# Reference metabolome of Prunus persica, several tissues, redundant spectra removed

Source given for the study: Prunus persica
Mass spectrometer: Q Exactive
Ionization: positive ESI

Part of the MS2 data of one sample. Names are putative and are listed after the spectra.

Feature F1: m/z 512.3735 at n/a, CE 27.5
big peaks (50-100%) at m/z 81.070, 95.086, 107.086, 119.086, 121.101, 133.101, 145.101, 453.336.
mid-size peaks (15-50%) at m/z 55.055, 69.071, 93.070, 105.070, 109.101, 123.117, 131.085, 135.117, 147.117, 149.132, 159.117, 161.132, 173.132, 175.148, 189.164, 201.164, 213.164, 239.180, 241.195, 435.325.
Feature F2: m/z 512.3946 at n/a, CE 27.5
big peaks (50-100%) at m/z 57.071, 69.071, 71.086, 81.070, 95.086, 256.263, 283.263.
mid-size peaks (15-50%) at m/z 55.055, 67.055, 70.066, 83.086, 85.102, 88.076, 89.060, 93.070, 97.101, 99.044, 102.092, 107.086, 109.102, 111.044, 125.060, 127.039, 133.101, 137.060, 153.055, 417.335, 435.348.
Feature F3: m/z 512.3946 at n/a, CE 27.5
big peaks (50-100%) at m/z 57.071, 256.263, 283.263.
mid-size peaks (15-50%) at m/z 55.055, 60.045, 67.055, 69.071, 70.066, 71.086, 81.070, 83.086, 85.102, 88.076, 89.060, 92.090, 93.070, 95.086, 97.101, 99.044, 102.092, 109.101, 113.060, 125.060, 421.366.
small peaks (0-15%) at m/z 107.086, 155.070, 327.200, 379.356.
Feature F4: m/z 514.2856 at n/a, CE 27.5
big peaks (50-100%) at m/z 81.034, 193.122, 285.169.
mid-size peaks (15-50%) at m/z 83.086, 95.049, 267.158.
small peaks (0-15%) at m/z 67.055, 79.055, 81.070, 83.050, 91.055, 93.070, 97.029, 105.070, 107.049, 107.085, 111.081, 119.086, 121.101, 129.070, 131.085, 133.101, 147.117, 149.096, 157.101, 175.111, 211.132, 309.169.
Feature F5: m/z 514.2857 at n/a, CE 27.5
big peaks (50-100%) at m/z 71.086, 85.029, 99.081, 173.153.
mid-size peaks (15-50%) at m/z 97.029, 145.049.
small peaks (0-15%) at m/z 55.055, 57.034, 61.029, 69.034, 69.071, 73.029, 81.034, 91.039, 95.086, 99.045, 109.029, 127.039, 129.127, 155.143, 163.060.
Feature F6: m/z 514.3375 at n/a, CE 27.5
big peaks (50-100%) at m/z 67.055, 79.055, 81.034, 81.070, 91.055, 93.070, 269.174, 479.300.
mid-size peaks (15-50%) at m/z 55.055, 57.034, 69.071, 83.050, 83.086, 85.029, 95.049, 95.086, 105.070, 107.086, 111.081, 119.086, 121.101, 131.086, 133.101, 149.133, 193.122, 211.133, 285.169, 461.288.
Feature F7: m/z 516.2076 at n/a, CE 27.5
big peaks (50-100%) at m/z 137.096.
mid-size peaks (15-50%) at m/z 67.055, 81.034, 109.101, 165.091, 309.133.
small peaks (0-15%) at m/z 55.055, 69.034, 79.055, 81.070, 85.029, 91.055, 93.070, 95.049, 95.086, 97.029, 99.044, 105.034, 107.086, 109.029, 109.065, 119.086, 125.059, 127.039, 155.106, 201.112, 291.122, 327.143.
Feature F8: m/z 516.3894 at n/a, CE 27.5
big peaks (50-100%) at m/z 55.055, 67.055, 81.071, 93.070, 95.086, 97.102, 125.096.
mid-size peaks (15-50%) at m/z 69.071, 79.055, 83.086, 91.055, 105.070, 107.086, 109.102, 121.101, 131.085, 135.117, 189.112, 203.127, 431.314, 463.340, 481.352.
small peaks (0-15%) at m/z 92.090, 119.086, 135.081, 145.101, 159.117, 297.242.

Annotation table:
F1 (512.3735): Composition C32H50NO4+; not identified further. Class: Prenol lipids. Estimated probability 0.92.
Peak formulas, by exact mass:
- 453.336: C30H45O3+ loss of C2H5NO
- 435.325: C30H43O2+ loss of C2H7NO2
- 241.195: C18H25+
- 239.180: C18H23+
- 213.164: C16H21+
- 201.164: C15H21+
- 189.164: C14H21+
- 175.148: C13H19+
- 173.132: C13H17+
- 161.132: C12H17+
- 159.117: C12H15+
- 149.132: C11H17+
- 147.117: C11H15+
- 145.101: C11H13+
- 135.117: C10H15+
- 133.101: C10H13+
- 131.085: C10H11+
- 123.117: C9H15+
- 121.101: C9H13+
- 119.086: C9H11+
- 109.101: C8H13+
- 107.086: C8H11+
- 105.070: C8H9+
- 95.086: C7H11+
- 93.070: C7H9+
- 81.070: C6H9+
- 69.071: C5H9+
- 55.055: C4H7+
F2 (512.3946): Composition C29H54NO6+; not identified further.
Peak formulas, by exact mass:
- 435.348: C27H47O4+ loss of C2H7NO2
- 283.263: C18H35O2+
- 153.055: C8H9O3+
- 137.060: C8H9O2+
- 133.101: C10H13+
- 127.039: C6H7O3+
- 125.060: C7H9O2+
- 111.044: C6H7O2+
- 109.102: C8H13+
- 107.086: C8H11+
- 99.044: C5H7O2+
- 97.101: C7H13+
- 95.086: C7H11+
- 93.070: C7H9+
- 85.102: C6H13+
- 83.086: C6H11+
- 81.070: C6H9+
- 71.086: C5H11+
- 69.071: C5H9+
- 67.055: C5H7+
- 57.071: C4H9+
- 55.055: C4H7+
F3 (512.3946): Composition C29H54NO6+; not identified further.
Peak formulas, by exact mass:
- 283.263: C18H35O2+
- 256.263: C16H34NO+
- 155.070: C8H11O3+
- 125.060: C7H9O2+
- 113.060: C6H9O2+
- 109.101: C8H13+
- 107.086: C8H11+
- 99.044: C5H7O2+
- 97.101: C7H13+
- 95.086: C7H11+
- 93.070: C7H9+
- 85.102: C6H13+
- 83.086: C6H11+
- 81.070: C6H9+
- 71.086: C5H11+
- 69.071: C5H9+
- 67.055: C5H7+
- 57.071: C4H9+
- 55.055: C4H7+
F4 (514.2856): C22H44NO12+; most likely C22H40O12 as [M+NH4]+. No structure assigned.
Peak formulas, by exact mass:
- 267.158: C15H23O4+
- 193.122: C12H17O2+
- 175.111: C12H15O+
- 157.101: C12H13+
- 149.096: C10H13O+
- 147.117: C11H15+
- 133.101: C10H13+
- 131.085: C10H11+
- 129.070: C10H9+
- 121.101: C9H13+
- 119.086: C9H11+
- 111.081: C7H11O+
- 107.085: C8H11+
- 107.049: C7H7O+
- 105.070: C8H9+
- 97.029: C5H5O2+
- 95.049: C6H7O+
- 93.070: C7H9+
- 91.055: C7H7+
- 83.086: C6H11+
- 83.050: C5H7O+
- 81.070: C6H9+
- 81.034: C5H5O+
- 79.055: C6H7+
- 67.055: C5H7+
F5 (514.2857): C22H44NO12+; most likely C22H40O12 as [M+NH4]+. No structure assigned. Class: Fatty Acyls.
Peak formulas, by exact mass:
- 173.153: C10H21O2+
- 163.060: C6H11O5+
- 145.049: C6H9O4+
- 129.127: C8H17O+
- 127.039: C6H7O3+
- 109.029: C6H5O2+
- 99.081: C6H11O+
- 97.029: C5H5O2+
- 85.029: C4H5O2+
- 81.034: C5H5O+
- 71.086: C5H11+
- 69.071: C5H9+
- 69.034: C4H5O+
- 61.029: C2H5O2+
- 57.034: C3H5O+
F6 (514.3375): C27H48NO8+; most likely C27H44O8 as [M+NH4]+. No structure assigned. Estimated probability 0.97.
Peak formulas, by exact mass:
- 479.300: C27H43O7+ loss of H2O + NH3
- 269.174: C15H25O4+
- 211.133: C12H19O3+
- 193.122: C12H17O2+
- 149.133: C11H17+
- 133.101: C10H13+
- 131.086: C10H11+
- 121.101: C9H13+
- 119.086: C9H11+
- 111.081: C7H11O+
- 107.086: C8H11+
- 105.070: C8H9+
- 95.086: C7H11+
- 95.049: C6H7O+
- 93.070: C7H9+
- 91.055: C7H7+
- 85.029: C4H5O2+
- 83.086: C6H11+
- 83.050: C5H7O+
- 81.070: C6H9+
- 81.034: C5H5O+
- 79.055: C6H7+
- 69.071: C5H9+
- 67.055: C5H7+
- 57.034: C3H5O+
- 55.055: C4H7+
F7 (516.2076): C23H34NO12+; most likely C23H30O12 as [M+NH4]+. No structure assigned.
Peak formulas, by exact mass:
- 309.133: C16H21O6+
- 201.112: C10H17O4+
- 165.091: C10H13O2+
- 155.106: C9H15O2+
- 137.096: C9H13O+
- 127.039: C6H7O3+
- 119.086: C9H11+
- 109.101: C8H13+
- 109.029: C6H5O2+
- 107.086: C8H11+
- 105.034: C7H5O+
- 97.029: C5H5O2+
- 95.086: C7H11+
- 95.049: C6H7O+
- 93.070: C7H9+
- 81.070: C6H9+
- 81.034: C5H5O+
- 69.034: C4H5O+
- 67.055: C5H7+
F8 (516.3894): C28H54NO7+; most likely C28H50O7 as [M+NH4]+. No structure assigned. Estimated probability 0.97.
Peak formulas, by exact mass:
- 481.352: C28H49O6+ loss of H2O + NH3
- 297.242: C18H33O3+
- 203.127: C10H19O4+
- 189.112: C9H17O4+
- 159.117: C12H15+
- 145.101: C11H13+
- 135.117: C10H15+
- 135.081: C9H11O+
- 131.085: C10H11+
- 125.096: C8H13O+
- 121.101: C9H13+
- 119.086: C9H11+
- 109.102: C8H13+
- 107.086: C8H11+
- 105.070: C8H9+
- 97.102: C7H13+
- 95.086: C7H11+
- 93.070: C7H9+
- 91.055: C7H7+
- 83.086: C6H11+
- 81.071: C6H9+
- 79.055: C6H7+
- 69.071: C5H9+
- 67.055: C5H7+
- 55.055: C4H7+
